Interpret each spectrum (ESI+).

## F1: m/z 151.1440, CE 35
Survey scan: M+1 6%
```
> 45.0333:454 C2H5O+ (C4H14N2O lost)
> 58.0649:1548 C3H8N+ (C3H11NO2 lost)
> 59.0727:2178
> 76.0754:10000 C3H10NO+ (C3H9NO lost)
```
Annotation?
The ion is C6H19N2O2+. Likely class: Organonitrogen compounds. (p = 1.00). RT = 7.2 min

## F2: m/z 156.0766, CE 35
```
> 42.0336:6587
> 43.0289:524
> 44.0493:1267
> 58.0649:372
> 62.9815:233
> 69.0444:10000 C3H5N2+ (C3H5NO2 lost)
> 70.0285:458 C3H4NO+ (C3H6N2O lost)
> 81.0444:1283 C4H5N2+ (C2H5NO2 lost)
> 83.0600:1611 C4H7N2+ (C2H3NO2 lost)
> 86.0961:1162
> 88.0389:6987 C3H6NO2+ (C3H4N2 lost)
> 93.0444:475
> 97.0505:2500
> 97.0754:224
> 110.0708:3542 C5H8N3+ (CH2O2 lost)
> 156.0764:522 precursor
```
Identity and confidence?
Tentative: 3-(1-Pyrazolyl)-alanine (C6H9N3O2, [M+H]+), c1ccn(CC(N)C(=O)O)n1, or a close isomer. Belongs to Carboxylic acids and derivatives. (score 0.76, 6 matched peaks). RT = 7.2 min

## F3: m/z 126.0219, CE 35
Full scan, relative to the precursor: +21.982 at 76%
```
> 42.0337:349
> 42.0416:361
> 44.0493:10000 C2H6N+ (H2O3S lost)
> 45.0333:295
> 48.0744:269
> 54.9529:214
> 58.0697:247
> 61.0916:1094
> 62.0884:3237
> 65.0865:374
> 69.0332:487
> 108.0110:1588 C2H6NO2S+ (H2O lost)
> 126.0215:2357 precursor
```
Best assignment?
[M+H]+ of C2H7NO3S: Taurine, NCCS(=O)(=O)O. Likely class: Organic sulfonic acids and derivatives. (p = 0.96). RT = 7.4 min.
Chance of each structure for C2H7NO3S [M+H]+: Taurine, NCCS(=O)(=O)O (0.96) | not listed (0.04)

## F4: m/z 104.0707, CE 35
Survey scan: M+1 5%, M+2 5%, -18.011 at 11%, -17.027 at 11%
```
> 44.0493:10000 C2H6N+ (C2H4O2 lost)
> 45.0333:2510 C2H5O+ (C2H5NO lost)
> 57.0334:859 C3H5O+ (CH5NO lost)
> 58.0649:5796 C3H8N+ (CH2O2 lost)
> 60.0805:3079 C3H10N+ (CO2 lost)
> 86.0597:723 C4H8NO+ (H2O lost)
> 88.1090:526
> 92.9798:470
```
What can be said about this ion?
C4H10NO2+; most likely C4H9NO2 as [M+H]+. No structure assigned. (p = 0.93). RT = 7.7 min.
Chance of each structure: 3-aminoisobutanoic acid, CC(CN)C(=O)O as [M+H]+ (0.10) | carboxy(trimethyl)azanium, C[N+](C)(C)C(=O)O as [M]+ (0.06) | gamma-Aminobutyric acid, NCCCC(=O)O as [M+H]+ (0.04) | not listed (0.80)

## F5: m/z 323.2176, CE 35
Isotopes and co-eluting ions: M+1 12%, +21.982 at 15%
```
> 60.0805:628 C3H10N+
> 103.0387:828 C4H7O3+
> 162.1123:10000 C7H16NO3+ (C7H15NO3 lost)
```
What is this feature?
The ion is C14H31N2O6+. (p = 1.00). RT = 7.9 min

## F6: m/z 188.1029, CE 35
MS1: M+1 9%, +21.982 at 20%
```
> 41.0384:277
> 42.0337:391
> 56.0492:421 C3H6N+ (C4H8N2O3 lost)
> 59.0601:376
> 60.0441:517 C2H6NO+ (C5H8N2O2 lost)
> 83.0601:251
> 84.0441:10000 C4H6NO+ (C3H8N2O2 lost)
> 85.0281:316
> 130.0495:850 C5H8NO3+ (C2H6N2 lost)
> 171.0759:486 C7H11N2O3+ (NH3 lost)
> 188.1027:203 precursor
```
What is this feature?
C7H14N3O3+; most likely C7H13N3O3 as [M+H]+. No structure assigned. Likely class: Carboxylic acids and derivatives. (p = 0.97). RT = 8.0 min.
Chance of each structure for C7H13N3O3 [M+H]+: CC(=N)NC(=O)CCC(N)C(=O)O (in silico) (0.16) | 5-amino-2-(1-aminoethylideneamino)-5-oxopentanoic acid, CC(N)=NC(CCC(N)=O)C(=O)O (0.06) | N-acetyl-2-aminopentanediamide, CC(=O)NC(=O)C(N)CCC(N)=O (0.05) | CC(=O)NC(CCC(=N)N)C(=O)O (in silico) (0.04) | not listed (0.69)

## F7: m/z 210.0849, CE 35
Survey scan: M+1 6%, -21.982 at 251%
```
> 43.9327:2734
> 44.0494:3123 C2H6N+ (C5H7N2NaO3 lost)
> 59.0490:3782 C3H7O+ (C4H6N3NaO2 lost)
> 59.0601:3242 C2H7N2+ (C5H6NNaO3 lost)
> 87.0439:10000 C4H7O2+ (C3H6N3NaO lost)
> 87.9003:3054
> 113.9850:4092
> 151.1224:6855
> 152.0312:3777 C5H7NNaO3+ (C2H6N2 lost)
> 176.8019:2976
> 192.0739:4668 C7H11N3NaO2+ (H2O lost)
> 193.0574:3923 C7H10N2NaO3+ (NH3 lost)
```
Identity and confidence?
C7H13N3NaO3+; most likely C7H13N3O3 as [M+Na]+. No structure assigned. Likely class: Carboxylic acids and derivatives. This ion alone may not settle the call. (p = 0.90). RT = 8.0 min

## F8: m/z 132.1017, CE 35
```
> 41.0384:249
> 43.0289:1978
> 44.0493:10000 C2H6N+ (C4H8O2 lost)
> 58.0648:378
> 68.0492:1315 C4H6N+ (C2H8O2 lost)
> 86.0597:1804 C4H8NO+ (C2H6O lost)
> 87.0550:212
> 90.0546:4641 C3H8NO2+ (C3H6 lost)
```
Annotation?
C6H14NO2+; most likely C6H13NO2 as [M+H]+. No structure assigned. Likely class: Carboxylic acids and derivatives. (p = 0.96). RT = 8.1 min.
Chance of each structure for C6H13NO2 [M+H]+: 2-(propan-2-ylamino)propanoic acid, CC(C)NC(C)C(=O)O (0.17) | Leucine, CC(C)CC(N)C(=O)O (0.04) | not listed (0.79)

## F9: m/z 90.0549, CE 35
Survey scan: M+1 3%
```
> 44.0493:10000 C2H6N+ (CH2O2 lost)
```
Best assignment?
The ion is C3H8NO2+. May be an in-source fragment. (p = 0.97). RT = 8.1 min

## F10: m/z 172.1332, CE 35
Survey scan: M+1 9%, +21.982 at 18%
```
> 46.0650:498 C2H8N+ (C7H10O2 lost)
> 55.0481:254
> 55.0540:534 C4H7+ (C5H11NO2 lost)
> 57.0333:284
> 58.0649:10000 C3H8N+ (C6H10O2 lost)
> 67.0540:411 C5H7+ (C4H11NO2 lost)
> 69.0334:231
> 69.0697:261
> 70.0649:246
> 70.0867:252
> 71.0490:494 C4H7O+ (C5H11NO lost)
> 72.0438:257
> 72.0807:317
> 81.0697:546 C6H9+ (C3H9NO2 lost)
> 83.0728:516
> 98.0962:1005 C6H12N+ (C3H6O2 lost)
> 109.1009:367
> 114.0913:387
> 139.0335:237
> 145.0390:230
> 164.9843:222
> 172.1330:9619 precursor
```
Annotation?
The ion is C9H18NO2+. (p = 0.99). RT = 8.1 min

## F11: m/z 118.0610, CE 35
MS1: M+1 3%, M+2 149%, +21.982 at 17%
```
> 43.0289:7305
> 44.0367:258
> 44.0494:247
> 55.0289:3262 C2H3N2+ (CH5NO2 lost)
> 55.0540:1350
> 58.0649:2756
> 59.0727:1555
> 72.0553:10000
> 72.0805:3455
> 73.0393:2260 C2H5N2O+ (CH3NO lost)
> 74.0599:207
> 76.0390:5854 C2H6NO2+ (CH2N2 lost)
> 86.0961:5513
> 95.0489:313
> 101.0342:1730 C3H5N2O2+ (NH3 lost)
> 118.0607:3665 precursor
```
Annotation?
C3H8N3O2+; most likely C3H7N3O2 as [M+H]+. No structure assigned. Likely class: Carboxylic acids and derivatives. (p = 0.94). RT = 8.2 min

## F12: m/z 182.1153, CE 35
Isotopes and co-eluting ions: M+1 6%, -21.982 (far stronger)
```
> 44.0493:6792 C2H6N+ (C6H11NaO2 lost)
> 55.0540:7627 C4H7+ (C4H10NNaO2 lost)
> 83.0851:5635 C6H11+ (C2H6NNaO2 lost)
> 91.0541:10000 C7H7+ (CH10NNaO2 lost)
> 98.9752:7285
> 114.8456:5610
> 123.0413:8789 C5H8NaO2+ (C3H9N lost)
> 141.9045:6470
> 172.1655:4685
```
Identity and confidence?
The ion is C8H17NNaO2+. This ion alone may not settle the call. (p = 0.98). RT = 8.2 min

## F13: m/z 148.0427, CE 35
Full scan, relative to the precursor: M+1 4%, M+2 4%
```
> 44.9792:388
> 46.9948:4067 CH3S+ (C4H7NO2 lost)
> 74.0056:10000 C2H4NS+ (C3H6O2 lost)
> 88.0212:902 C3H6NS+ (C2H4O2 lost)
> 102.0004:676 C3H4NOS+ (C2H6O lost)
> 120.0109:825 C3H6NO2S+ (C2H4 lost)
> 148.0422:928 precursor
```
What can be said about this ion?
The ion is C5H10NO2S+. Likely class: Carboxylic acids and derivatives. (p = 0.99). RT = 8.3 min

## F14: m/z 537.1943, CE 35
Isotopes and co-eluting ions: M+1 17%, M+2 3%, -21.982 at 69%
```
> 86.0963:947 C5H12N+
> 104.1069:6245 C5H14NO+
> 221.0185:7974
> 280.0920:10000 C8H20NNaO6P+
> 537.1943:303 precursor
```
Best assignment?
The ion is C16H40N2NaO12P2+. Likely class: Glycerophospholipids. (p = 0.97). RT = 8.5 min

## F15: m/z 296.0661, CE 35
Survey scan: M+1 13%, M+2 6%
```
> 86.0961:2240 C5H12N+
> 104.1066:10000 C5H14NO+ choline
> 236.9921:610 C5H11KO6P+ (C3H9N lost)
> 296.0654:507 precursor
```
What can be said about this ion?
[M+K]+ of C8H20NO6P: Glycero-3-phosphocholine, C[N+](C)(C)CCOP(=O)([O-])OCC(O)CO. Likely class: Glycerophospholipids. (p = 0.95). RT = 8.5 min.
Chance of each structure for C8H20NO6P [M+K]+: Glycero-3-phosphocholine, C[N+](C)(C)CCOP(=O)([O-])OCC(O)CO (0.95) | not listed (0.05)

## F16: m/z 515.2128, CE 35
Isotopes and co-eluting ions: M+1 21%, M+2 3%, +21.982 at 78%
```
> 86.0961:388
> 104.1066:10000 C5H14NO+
> 124.9994:572 C2H6O4P+
> 184.0730:585 C5H15NO4P+
> 258.1096:9199 C8H21NO6P+
> 515.2116:233 precursor
```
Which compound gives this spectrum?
The ion is C16H41N2O12P2+. Likely class: Glycerophospholipids. (p = 0.96). RT = 8.5 min

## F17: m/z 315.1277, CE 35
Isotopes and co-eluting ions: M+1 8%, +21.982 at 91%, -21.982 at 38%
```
> 124.0366:322
> 151.0474:7568 C5H8N2NaO2+ (C5H12N2O4 lost)
> 152.0314:4724 C5H7NNaO3+ (C5H13N3O3 lost)
> 169.0579:10000 C5H10N2NaO3+ (C5H10N2O3 lost)
```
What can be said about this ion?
The ion is C10H20N4NaO6+. Likely class: Carboxylic acids and derivatives. (p = 0.96). RT = 8.5 min

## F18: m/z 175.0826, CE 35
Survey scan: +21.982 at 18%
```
> 40.9949:257
> 43.0178:427 C2H3O+ (C3H8N4O2 lost)
> 43.0289:742
> 44.0493:1127 C2H6N+ (C3H5N3O3 lost)
> 60.0554:10000
> 70.0284:1436 C3H4NO+ (C2H7N3O2 lost)
> 70.0649:3320 C4H8N+ (CH3N3O3 lost)
> 74.0237:486 C2H4NO2+ (C3H7N3O lost)
> 76.0319:314
> 84.0805:1126
> 87.0439:368
> 87.0550:2729 C3H7N2O+ (C2H4N2O2 lost)
> 98.0232:624 C4H4NO2+ (CH7N3O lost)
> 99.0075:551
> 112.0504:667 C4H6N3O+ (CH5NO2 lost)
> 116.0341:684 C4H6NO3+ (CH5N3 lost)
> 133.0609:355
> 157.0423:2111
> 175.0823:357 precursor
```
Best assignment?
C5H11N4O3+; most likely C5H10N4O3 as [M+H]+. No structure assigned. Likely class: Carboxylic acids and derivatives. (p = 0.94). RT = 8.6 min.
Chance of each structure for C5H10N4O3 [M+H]+: N=C(N)NC(CC(N)=O)C(=O)O (in silico) (0.14) | N=C(N)NC(=O)CC(N)C(=O)O (in silico) (0.08) | not listed (0.78)

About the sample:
Sample origin: Homo sapiens
Acquired on: Thermo Orbitrap Fusion Lumos Tribrid
Clinical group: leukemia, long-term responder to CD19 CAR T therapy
Material: bone marrow serum
Method: HILIC positive
Time: day 28 after CAR T infusion
Treatment: CD19 CAR T cell therapy
Sample metadata: outcome: Long-term responders
Data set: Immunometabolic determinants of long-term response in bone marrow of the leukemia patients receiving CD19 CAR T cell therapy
